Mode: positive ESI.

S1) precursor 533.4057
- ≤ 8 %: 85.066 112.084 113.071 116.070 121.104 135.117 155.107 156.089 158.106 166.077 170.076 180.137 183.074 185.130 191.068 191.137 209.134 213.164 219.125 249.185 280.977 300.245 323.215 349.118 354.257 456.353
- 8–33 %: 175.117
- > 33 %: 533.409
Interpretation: No annotation. Eluted at 3.6 min.

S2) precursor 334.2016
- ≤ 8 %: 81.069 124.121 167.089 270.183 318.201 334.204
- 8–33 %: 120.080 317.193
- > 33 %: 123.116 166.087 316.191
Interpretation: Likely formula C19H27NO4 ([M+H]+, ion C19H28NO4+). (p = 0.95). Eluted at 3.0 min.
Peak assignments: 334.204: C19H28NO4+ precursor | 316.191: C19H26NO3+ (H2O lost) | 123.116: C9H15+ | 120.080: C8H10N+
Ranked candidates for C19H27NO4 [M+H]+: CC(C)(O)C1CCC(C(=O)NC(Cc2ccccc2)C(=O)O)CC1 (0.27) | none of these (0.73)

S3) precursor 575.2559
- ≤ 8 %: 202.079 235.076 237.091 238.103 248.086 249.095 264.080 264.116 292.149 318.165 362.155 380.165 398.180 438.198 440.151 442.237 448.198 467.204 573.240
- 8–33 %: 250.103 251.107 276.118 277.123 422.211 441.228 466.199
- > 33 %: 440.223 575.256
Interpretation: Level 3: C33H35FN2O6 | [M+H]+ | para-Hydroxyatorvastatin or isomer | CC(C)c1c(C(=O)Nc2ccc(O)cc2)c(-c2ccccc2)c(-c2ccc(F)cc2)n1CCC(O)CC(O)CC(=O)O Alternative with the same formula: ortho-Hydroxyatorvastatin (CC(C)c1c(C(=O)Nc2ccccc2O)c(-c2ccccc2)c(-c2ccc(F)cc2)n1CCC(O)CC(O)CC(=O)O). Eluted at 3.3 min.
Peak assignments: 575.256: C33H36FN2O6+ precursor | 466.199: C30H28NO4+ | 362.155: C23H21FNO2+ | 292.149: C20H19FN+ | 276.118: C19H15FN+

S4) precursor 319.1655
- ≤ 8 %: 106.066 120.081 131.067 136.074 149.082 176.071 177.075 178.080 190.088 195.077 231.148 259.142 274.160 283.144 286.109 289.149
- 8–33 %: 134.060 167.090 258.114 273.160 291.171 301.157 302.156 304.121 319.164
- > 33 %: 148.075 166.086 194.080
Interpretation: Likely formula C17H22N2O4 ([M+H]+, ion C17H23N2O4+). (p = 0.94). Eluted at 2.8 min.
Peak assignments: 319.164: C17H23N2O4+ precursor | 231.148: C14H19N2O+ (C3H4O3 lost) | 194.080: C10H12NO3+ | 176.071: C10H10NO2+ | 166.086: C9H12NO2+ | 148.075: C9H10NO+ | 136.074: C8H10NO+ | 134.060: C8H8NO+ | 120.081: C8H10N+

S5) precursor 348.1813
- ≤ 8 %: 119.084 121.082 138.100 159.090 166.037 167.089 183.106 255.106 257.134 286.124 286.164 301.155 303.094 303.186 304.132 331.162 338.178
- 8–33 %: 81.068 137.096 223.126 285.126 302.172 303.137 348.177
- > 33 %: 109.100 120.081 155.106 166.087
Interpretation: Likely formula C19H25NO5 ([M+H]+, ion C19H26NO5+). (p = 0.90). Eluted at 2.9 min.
Peak assignments: 348.177: C19H26NO5+ precursor | 166.087: C9H12NO2+ | 155.106: C9H15O2+ | 137.096: C9H13O+ | 120.081: C8H10N+ | 109.100: C8H13+
Ranked candidates for C19H25NO5 [M+H]+: CC(C(=O)O)C1CCC(C(=O)NC(Cc2ccccc2)C(=O)O)CC1 (0.39) | none of these (0.61)

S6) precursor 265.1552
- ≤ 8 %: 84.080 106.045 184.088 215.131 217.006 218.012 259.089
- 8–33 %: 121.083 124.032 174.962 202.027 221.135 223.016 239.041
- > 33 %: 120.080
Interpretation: Likely formula C14H20N2O3 ([M+H]+, ion C14H21N2O3+). (p = 0.90). Eluted at 1.5 min.
Peak assignments: 120.080: C8H10N+ | 84.080: C5H10N+
Ranked candidates for C14H20N2O3 [M+H]+: Phenylalanylvaline, CC(C)C(NC(=O)C(N)Cc1ccccc1)C(=O)O (0.31) | none of these (0.69)

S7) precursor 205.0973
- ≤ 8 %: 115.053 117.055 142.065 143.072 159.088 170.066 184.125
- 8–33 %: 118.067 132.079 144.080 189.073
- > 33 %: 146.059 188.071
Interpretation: [M+H]+ of Tryptophan (C11H12N2O2); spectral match. NC(Cc1c[nH]c2ccccc12)C(=O)O The spectrum does not separate it from O=C(O)CNCc1c[nH]c2ccccc12. Eluted at 0.9 min.
Peak assignments: 188.071: C11H10NO2+ (NH3 lost) | 146.059: C9H8NO+ (C2H5NO lost) | 144.080: C10H10N+ (CH3NO2 lost) | 142.065: C10H8N+ (CH5NO2 lost)

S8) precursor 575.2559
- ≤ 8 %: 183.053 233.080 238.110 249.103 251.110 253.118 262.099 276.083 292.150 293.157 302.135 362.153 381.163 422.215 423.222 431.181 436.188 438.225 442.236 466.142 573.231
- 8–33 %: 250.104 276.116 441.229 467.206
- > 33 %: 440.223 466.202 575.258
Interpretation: Formula C33H35FN2O6, ion [M+H]+. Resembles para-Hydroxyatorvastatin (O=C(Nc1ccc(O)cc1)c1c(-c2ccccc2)c(-c2ccc(F)cc2)n(CCC(O)CC(O)CC(=O)O)c1C(C)C) but not peak for peak; possibly an isomer. Ambiguous: ortho-Hydroxyatorvastatin (CC(C)c1c(C(=O)Nc2ccccc2O)c(-c2ccccc2)c(-c2ccc(F)cc2)n1CCC(O)CC(O)CC(=O)O) fits too. Eluted at 4.0 min.
Peak assignments: 575.258: C33H36FN2O6+ precursor | 466.202: C27H29FNO5+

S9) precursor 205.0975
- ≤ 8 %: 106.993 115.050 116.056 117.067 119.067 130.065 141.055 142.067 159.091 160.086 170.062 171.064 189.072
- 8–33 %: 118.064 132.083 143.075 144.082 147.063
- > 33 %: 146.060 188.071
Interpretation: [M+H]+ of Tryptophan (C11H12N2O2); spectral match. NC(Cc1c[nH]c2ccccc12)C(=O)O Ambiguous: O=C(O)CNCc1c[nH]c2ccccc12 fits too. Eluted at 0.9 min.
Peak assignments: 188.071: C11H10NO2+ (NH3 lost) | 159.091: C10H11N2+ (CH2O2 lost) | 146.060: C9H8NO+ (C2H5NO lost) | 130.065: C9H8N+ (C2H5NO2 lost) | 118.064: C8H8N+ (C3H5NO2 lost) | 115.050: C4H7N2O2+ (C7H6 lost)

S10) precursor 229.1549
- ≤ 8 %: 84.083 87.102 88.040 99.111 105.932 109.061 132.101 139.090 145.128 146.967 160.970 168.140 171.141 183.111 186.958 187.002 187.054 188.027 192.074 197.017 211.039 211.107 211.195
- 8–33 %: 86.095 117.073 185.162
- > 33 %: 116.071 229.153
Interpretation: Likely formula C11H20N2O3 ([M+H]+, ion C11H21N2O3+). Class: Carboxylic acids and derivatives. (p = 0.94). Eluted at 0.8 min.
Peak assignments: 229.153: C11H21N2O3+ precursor | 132.101: C6H14NO2+ (C5H7NO lost) | 116.071: C5H10NO2+ | 109.061: C2H9N2O3+

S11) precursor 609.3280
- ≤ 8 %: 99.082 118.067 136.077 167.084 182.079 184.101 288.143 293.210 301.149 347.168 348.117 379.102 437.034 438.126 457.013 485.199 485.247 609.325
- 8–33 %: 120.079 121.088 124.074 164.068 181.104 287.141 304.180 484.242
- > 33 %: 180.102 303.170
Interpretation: Likely formula C33H44N4O7 ([M+H]+, ion C33H45N4O7+). Class: Tetrapyrroles and derivatives. (p = 0.90). Eluted at 3.0 min.
Peak assignments: 609.325: C33H45N4O7+ precursor | 484.242: C26H34N3O6+ | 304.180: C20H22N3+ | 303.170: C17H23N2O3+ | 287.141: C19H17N3+• | 180.102: C10H14NO2+ | 124.074: C7H10NO+ | 120.079: C8H10N+
Ranked candidates for C33H44N4O7 [M+H]+: CCC1=C(C)C(Cc2[nH]c(Cc3[nH]c(CC4NC(=O)C(C)=C4CCO)c(C)c3CCC(=O)O)c(CCC(=O)O)c2C)NC1=O (0.30) | CC=C1C(=O)NC(Cc2[nH]c(Cc3[nH]c(=CC4NC(=O)C(C)C4CC)c(=CO)c3CCC(=O)O)c(CCC(=O)O)c2C)C1C (0.05) | none of these (0.65)

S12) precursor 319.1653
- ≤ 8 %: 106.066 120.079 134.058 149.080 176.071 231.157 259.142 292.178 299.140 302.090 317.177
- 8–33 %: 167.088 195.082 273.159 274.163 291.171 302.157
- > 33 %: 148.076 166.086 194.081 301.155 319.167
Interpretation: Likely formula C17H22N2O4 ([M+H]+, ion C17H23N2O4+). (p = 0.95). Eluted at 2.8 min.
Peak assignments: 319.167: C17H23N2O4+ precursor | 301.155: C17H21N2O3+ (H2O lost) | 273.159: C16H21N2O2+ (CH2O2 lost) | 194.081: C10H12NO3+ | 166.086: C9H12NO2+ | 148.076: C9H10NO+

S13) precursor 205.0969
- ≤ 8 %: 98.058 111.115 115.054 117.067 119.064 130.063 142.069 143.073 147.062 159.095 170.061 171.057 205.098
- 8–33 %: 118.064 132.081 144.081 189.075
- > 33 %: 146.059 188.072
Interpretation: C11H12N2O2, seen as [M+H]+. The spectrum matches Tryptophan, NC(Cc1c[nH]c2ccccc12)C(=O)O (MSI level 2). Eluted at 0.9 min.
Peak assignments: 205.098: C11H13N2O2+ precursor | 146.059: C9H8NO+ (C2H5NO lost) | 144.081: C10H10N+ (CH3NO2 lost) | 118.064: C8H8N+ from *c1c[nH]c2ccccc12 | 115.054: C9H7+ (C2H6N2O2 lost)

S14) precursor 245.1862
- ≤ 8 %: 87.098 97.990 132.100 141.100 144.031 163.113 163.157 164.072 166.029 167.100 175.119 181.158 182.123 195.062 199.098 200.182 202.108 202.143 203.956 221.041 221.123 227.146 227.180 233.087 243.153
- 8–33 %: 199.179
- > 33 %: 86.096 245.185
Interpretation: Likely formula C12H24N2O3 ([M+H]+, ion C12H25N2O3+). (p = 0.93). Eluted at 2.1 min.
Peak assignments: 245.185: C12H25N2O3+ precursor | 199.179: C11H23N2O+ (CH2O2 lost) | 132.100: C6H14NO2+ | 86.096: C5H12N+
Ranked candidates for C12H24N2O3 [M+H]+: Leucylleucine, CC(C)CC(N)C(=O)NC(CC(C)C)C(=O)O (0.26) | H-Leu-Ile-OH, CCC(C)C(NC(=O)C(N)CC(C)C)C(=O)O (0.13) | H-Ile-Leu-OH, CCC(C)C(N)C(=O)NC(CC(C)C)C(=O)O (0.04) | none of these (0.57)

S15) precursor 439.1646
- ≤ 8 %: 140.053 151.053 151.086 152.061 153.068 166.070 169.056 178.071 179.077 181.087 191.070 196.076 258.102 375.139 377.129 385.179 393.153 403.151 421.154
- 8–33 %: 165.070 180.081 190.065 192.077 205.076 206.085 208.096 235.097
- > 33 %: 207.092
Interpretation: The ion is C22H24ClN6O2+. Class: Azoles. (p = 0.93). Eluted at 2.8 min.
Peak assignments: 421.154: C22H22ClN6O+ (H2O lost) | 235.097: C14H11N4+ | 207.092: C13H16Cl+ | 206.085: C13H15Cl+• | 205.076: C14H9N2+ | 192.077: C8H15ClNO2+ | 190.065: C14H8N+ | 180.081: C13H10N+ | 165.070: C13H9+

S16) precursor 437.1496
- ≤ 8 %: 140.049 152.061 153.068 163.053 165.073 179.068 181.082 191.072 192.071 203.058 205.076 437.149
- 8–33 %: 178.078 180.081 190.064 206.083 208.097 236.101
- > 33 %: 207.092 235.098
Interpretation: Putatively Losartan carboxylic acid (C22H21ClN6O2, [M+H]+): CCCCc1nc(Cl)c(C(=O)O)n1Cc1ccc(-c2ccccc2-c2nn[nH]n2)cc1. Eluted at 3.5 min.
Peak assignments: 437.149: C22H22ClN6O2+ precursor | 235.098: C14H11N4+ from *Cc1ccc(-c2ccccc2-c2nn[nH]n2)cc1 | 207.092: C14H11N2+ | 205.076: C13H14Cl+ | 203.058: C8H12ClN2O2+ from *n1c(CCCC)nc(Cl)c1C(=O)O | 190.064: C14H8N+ | 179.068: C6H7N6O+ | 178.078: C14H10+• | 163.053: C13H7+ | 140.049: C10H6N+

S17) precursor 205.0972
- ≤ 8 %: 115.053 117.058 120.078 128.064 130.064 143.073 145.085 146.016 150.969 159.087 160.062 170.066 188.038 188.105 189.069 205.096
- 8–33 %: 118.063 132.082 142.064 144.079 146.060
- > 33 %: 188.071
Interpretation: Level 2: Tryptophan | C11H12N2O2 | [M+H]+ | NC(Cc1c[nH]c2ccccc12)C(=O)O Alternative with the same formula: O=C(O)CNCc1c[nH]c2ccccc12. Compound class: Organoheterocyclic compounds / Indoles and derivatives. Eluted at 0.9 min.
Peak assignments: 205.096: C11H13N2O2+ precursor | 146.060: C9H8NO+ (C2H5NO lost) | 142.064: C10H8N+ (CH5NO2 lost) | 130.064: C9H8N+ (C2H5NO2 lost)

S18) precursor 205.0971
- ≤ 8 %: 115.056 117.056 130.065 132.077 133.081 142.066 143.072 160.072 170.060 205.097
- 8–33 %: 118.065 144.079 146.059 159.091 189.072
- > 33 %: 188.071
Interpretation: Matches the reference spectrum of Tryptophan. Formula C11H12N2O2, ion [M+H]+, structure c12ccccc1[nH]cc2CC(N)C(=O)O. The isomer O=C(O)CNCc1c[nH]c2ccccc12 fits about as well. (Organoheterocyclic compounds / Indoles and derivatives). Eluted at 0.9 min.
Peak assignments: 205.097: C11H13N2O2+ precursor | 170.060: C11H8NO+ (H2O + NH3 lost) | 159.091: C10H11N2+ (CH2O2 lost) | 146.059: C9H8NO+ (C2H5NO lost) | 144.079: C10H10N+ (CH3NO2 lost) | 130.065: C9H8N+ (C2H5NO2 lost) | 118.065: C8H8N+ (C3H5NO2 lost)

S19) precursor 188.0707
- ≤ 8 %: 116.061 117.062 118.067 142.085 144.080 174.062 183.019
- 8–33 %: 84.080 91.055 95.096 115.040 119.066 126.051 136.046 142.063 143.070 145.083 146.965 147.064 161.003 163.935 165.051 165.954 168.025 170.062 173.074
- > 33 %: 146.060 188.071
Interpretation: The ion is C11H10NO2+. (p = 1.00). Eluted at 0.9 min.
Peak assignments: 188.071: C11H10NO2+ precursor | 146.060: C9H8NO+ (C2H2O lost) | 144.080: C10H10N+ (CO2 lost) | 115.040: C8H5N+• | 91.055: C7H7+ (C4H3NO2 lost)

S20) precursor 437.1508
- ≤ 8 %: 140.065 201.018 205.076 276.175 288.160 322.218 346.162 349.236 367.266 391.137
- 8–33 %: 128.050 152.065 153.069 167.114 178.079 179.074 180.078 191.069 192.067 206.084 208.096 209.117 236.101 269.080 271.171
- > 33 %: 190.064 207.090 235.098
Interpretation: C22H21ClN6O2, [M+H]+: Losartan carboxylic acid or an isomer (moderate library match). CCCCc1nc(Cl)c(C(=O)O)n1Cc1ccc(-c2ccccc2-c2nn[nH]n2)cc1. Belongs to Benzene and substituted derivatives. Eluted at 3.5 min.
Peak assignments: 235.098: C14H11N4+ | 206.084: C14H10N2+• | 205.076: C13H14Cl+ | 190.064: C14H8N+ | 153.069: C12H9+

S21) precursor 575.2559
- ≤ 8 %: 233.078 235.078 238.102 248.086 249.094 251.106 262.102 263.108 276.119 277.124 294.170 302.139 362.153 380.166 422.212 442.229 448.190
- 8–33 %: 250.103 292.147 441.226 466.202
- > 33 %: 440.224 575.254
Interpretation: [M+H]+ of C33H35FN2O6. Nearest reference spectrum para-Hydroxyatorvastatin, CC(C)c1c(C(=O)Nc2ccc(O)cc2)c(-c2ccccc2)c(-c2ccc(F)cc2)n1CCC(O)CC(O)CC(=O)O; the fit is partial, so an isomer is as likely. Alternative with the same formula: ortho-Hydroxyatorvastatin (CC(C)c1c(C(=O)Nc2ccccc2O)c(-c2ccccc2)c(-c2ccc(F)cc2)n1CCC(O)CC(O)CC(=O)O). Eluted at 3.3 min.
Peak assignments: 575.254: C33H36FN2O6+ precursor | 466.202: C27H29FNO5+ | 422.212: C26H29FNO3+ | 294.170: C13H25FNO5+ | 292.147: C20H19FN+ | 250.103: C17H13FN+

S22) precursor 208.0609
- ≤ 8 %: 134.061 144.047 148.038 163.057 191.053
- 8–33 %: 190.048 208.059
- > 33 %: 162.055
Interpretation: Likely formula C10H9NO4 ([M+H]+, ion C10H10NO4+). (p = 0.98). Eluted at 1.5 min.
Peak assignments: 208.059: C10H10NO4+ precursor | 190.048: C10H8NO3+ (H2O lost) | 162.055: C9H8NO2+ (CH2O2 lost) | 148.038: C8H6NO2+ (C2H4O2 lost)
Ranked candidates for C10H9NO4 [M+H]+: 2-(6-hydroxy-2-oxo-1,3-dihydroindol-3-yl)acetic acid, O=C(O)CC1C(=O)Nc2cc(O)ccc21 (0.08) | 2-(7-hydroxy-2-oxo-1,3-dihydroindol-3-yl)acetic acid, O=C(O)CC1C(=O)Nc2c(O)cccc21 (0.07) | 2-(5-hydroxy-2-oxo-1,3-dihydroindol-3-yl)acetic acid, O=C(O)CC1C(=O)Nc2ccc(O)cc21 (in silico) (0.05) | none of these (0.80)

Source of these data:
Source: Homo sapiens
Instrument: maXis
Study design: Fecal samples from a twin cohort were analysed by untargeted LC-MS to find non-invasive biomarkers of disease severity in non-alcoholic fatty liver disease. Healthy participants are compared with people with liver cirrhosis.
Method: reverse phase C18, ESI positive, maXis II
Clinical group: liver cirrhosis
Material: feces
Extract: methanol-water (1:1)
Title: twin study
MassIVE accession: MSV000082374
